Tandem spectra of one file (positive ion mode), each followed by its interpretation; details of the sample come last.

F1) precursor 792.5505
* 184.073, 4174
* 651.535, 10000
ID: Composition C45H79NO8P+; not identified further. Likely class: Glycerophospholipids. Estimated probability 0.98. tR 7.0 min.
Assigned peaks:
184.073: C5H15NO4P+
651.535: C43H71O4+

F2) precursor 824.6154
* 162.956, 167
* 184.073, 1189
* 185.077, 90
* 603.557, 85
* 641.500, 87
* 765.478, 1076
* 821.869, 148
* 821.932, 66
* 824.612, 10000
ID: Precursor ion composition C47H87NO8P+; no structure assigned. tR 7.0 min.
Assigned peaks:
184.073: C5H15NO4P+
824.612: precursor

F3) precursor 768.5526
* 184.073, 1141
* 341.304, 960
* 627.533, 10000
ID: Composition C43H79NO8P+; not identified further. Estimated probability 0.99. tR 7.1 min.
Assigned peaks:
184.073: C5H15NO4P+
341.304: C21H41O3+
627.533: C41H71O4+

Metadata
Sample origin: Homo sapiens
Material: serum
Treatment: before aromatase inhibitor therapy
Method: positive mode
Time: baseline
Clinical group: stopped therapy within 6 months due to arthralgia
Study: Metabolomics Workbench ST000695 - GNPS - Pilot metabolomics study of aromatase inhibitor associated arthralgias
Tags: Metabolomics Workbench, ST000695, MS analysis
